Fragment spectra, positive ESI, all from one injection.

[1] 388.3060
91.054,10000 [C7H7+]
227.127,8079
95.086,7221 [C7H11+]
89.060,6897
109.101,5990 [C8H13+]
81.070,4679 [C6H9+]
97.065,4502 [C6H9O+]
296.331,4493
135.117,3857 [C10H15+]
133.086,3845
181.123,3541 [C11H17O2+]
335.296,2946
125.096,2685 [C8H13O+]
123.117,2679 [C9H15+]
209.117,2631 [C12H17O3+]
209.154,2548 [C13H21O2+]
191.106,2497 [C12H15O2+]
93.070,2467 [C7H9+]
155.107,2362 [C9H15O2+]
123.080,2315
109.065,2306 [C7H9O+]
107.086,2293 [C8H11+]
83.086,2131 [C6H11+]
111.080,2131 [C7H11O+]
111.044,2102 [C6H7O2+]
133.101,2090 [C10H13+]
169.122,2063 [C10H17O2+]
127.112,1810 [C8H15O+]
307.227,1765 [C19H31O3+ loss of C2H11NO2]
85.065,1735 [C5H9O+]
111.117,1690 [C8H15+]
149.133,1681 [C11H17+]
121.101,1625
241.144,1600
167.106,1591 [C10H15O2+]
105.070,1527 [C8H9+]
ID: The ion is C21H42NO5+. RT 11.1 min.

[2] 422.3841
89.060,10000
377.326,6392 [C21H45O5+ loss of C2H7N]
133.086,4597
195.123,3577 [C8H19O5+]
131.034,3064
171.138,3018 [C10H19O2+]
172.141,2903
149.023,1926
85.101,1920 [C6H13+]
173.144,1581
422.385,1311 [C23H52NO5+ precursor]
177.112,1066
117.055,1013 [C5H9O3+]
87.044,865 [C4H7O2+]
90.063,683
151.097,632 [C6H15O4+]
107.070,595 [C4H11O3+]
271.263,431
134.089,429
237.096,369
97.101,315
ID: Likely formula C23H48O5 ([M+NH4]+, ion C23H52NO5+). RT 11.1 min.
Ranked candidates for C23H48O5 [M+NH4]+: 0.45 2-[2-[2-(2-pentadecoxyethoxy)ethoxy]ethoxy]ethanol, CCCCCCCCCCCCCCCOCCOCCOCCOCCO | 0.03 CCCCCCCCCCCC(C)CCOCCOCCOCCOCCO (in silico) | 0.52 other

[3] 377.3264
85.101,10000 [C6H13+]
89.060,6401
195.122,3223 [C8H19O5+]
133.086,3049
117.091,1226 [C6H13O2+]
257.248,663 [C16H33O2+]
151.096,619 [C6H15O4+]
103.075,573 [C5H11O2+]
99.117,543 [C7H15+]
177.112,529
107.070,516 [C4H11O3+]
83.086,495 [C6H11+]
199.206,409 [C13H27O+]
ID: The ion is C21H45O5+. Co-elutes with scan 2, which gives this ion as a fragment: possibly formed in the source. RT 11.1 min.

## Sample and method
Source given for the study: environmental samples
MS platform: Q Exactive
Preparation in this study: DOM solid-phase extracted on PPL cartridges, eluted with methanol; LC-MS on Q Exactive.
Setting: water depth 12 m
Material: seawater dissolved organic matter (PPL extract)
Extract: PPL solid-phase extraction, methanol
Project: DOM - Patagonia Fjord
Keywords: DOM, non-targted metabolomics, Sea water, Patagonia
